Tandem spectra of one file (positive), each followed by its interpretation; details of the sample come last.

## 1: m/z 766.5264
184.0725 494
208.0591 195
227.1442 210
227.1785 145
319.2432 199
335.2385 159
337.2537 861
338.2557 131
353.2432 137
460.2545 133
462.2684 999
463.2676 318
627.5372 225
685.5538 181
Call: No annotation. tR 528 s.

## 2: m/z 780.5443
126.0215 72 C2H8NO3S+
184.0732 72
199.1475 54 C15H19+
208.0643 89 C7H14NO4S+
209.1325 77 C16H17+
213.1633 48 C16H21+
227.1422 151 C16H19O+
319.2416 171 C24H31+
320.2447 50
337.2521 528 C24H33O+
338.2564 140
462.2672 999 C26H40NO4S+
463.2704 276
464.2700 73
Call: C44H78NO8S+; most likely C44H77NO8S as [M+H]+. No structure assigned. Confidence 0.96. tR 540 s.
Ranked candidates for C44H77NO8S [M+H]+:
- CCCCCCCCC=CCCCCCCCC(=O)OC1CCC2(C)C(C1)CC(O)C1C2CC(O)C2(C)C(C(C)CCC(=O)NCCS(=O)(=O)O)CCC12 (in silico) (0.18)
- CCCCCCCCC=CCCCCCCCC(=O)OC1CC2CC(O)CCC2(C)C2CC(O)C3(C)C(C(C)CCC(=O)NCCS(=O)(=O)O)CCC3C12 (in silico) (0.04)
- not listed (0.78)

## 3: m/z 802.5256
148.0044 607 C2H7NNaO3S+
184.0750 174 C12H10NO+
395.2552 325 C24H36NaO3+
463.2693 115
484.2500 659 C26H39NNaO4S+
485.2522 213
502.2589 769 C26H41NNaO5S+
503.2603 189
520.2703 355 C26H43NNaO6S+
659.5003 268
677.5121 999 C42H70NaO5+ (loss of C2H7NO3S)
678.5098 490
784.5220 168
802.5258 452 C44H77NNaO8S+ (precursor)
Call: C44H77NNaO8S+; most likely C44H77NO8S as [M+Na]+. No structure assigned. This ion alone may not settle the call. Confidence 0.90. tR 540 s.

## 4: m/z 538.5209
145.0985 55
148.0035 72
236.2374 287 C16H30N+
237.2386 86
252.2674 82
253.2771 75
254.2440 117
264.2699 770
265.2698 176
281.2982 121
282.2781 999 C18H36NO+
283.2453 61
283.2809 299
299.3029 136
Call: Cer 34:1;O2, C34H67NO3, [M+H]+; ceramide by its class-specific fragments. tR 561 s.

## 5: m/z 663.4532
264.2658 37
383.1397 79 C22H24O4P+
439.2039 319 C26H32O4P+
440.2042 117
495.2652 999 C30H40O4P+ (loss of C12H24)
496.2699 279
497.2763 74
551.3264 557 C34H48O4P+ (loss of C8H16)
552.3327 197
553.3318 37
607.3929 233 C38H56O4P+ (loss of C4H8)
608.3914 90
661.5389 61
663.4484 85 C42H64O4P+ (precursor)
Call: C42H63O4P, seen as [M+H]+. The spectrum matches Tris(2,4-di-tert-butylphenyl)phosphate, CC(C)(C)c1ccc(OP(=O)(Oc2ccc(C(C)(C)C)cc2C(C)(C)C)Oc2ccc(C(C)(C)C)cc2C(C)(C)C)c(C(C)(C)C)c1 (MSI level 2). Compound class: Organic phosphoric acids and derivatives. tR 583 s.

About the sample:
Listed for the study as a whole: Alouatta sara, Amazona leucocephala, apteryx mantelli, Arapaima gigas
MS platform: maXis
Method: Kinetex Polar C18, qTOF maXis, positive mode
Extract: methanol, 6x diluted
Dataset: FB-IIN-GNPS Bile acids animal extracts 88 pos
Keywords: bile acids, animal extract
MassIVE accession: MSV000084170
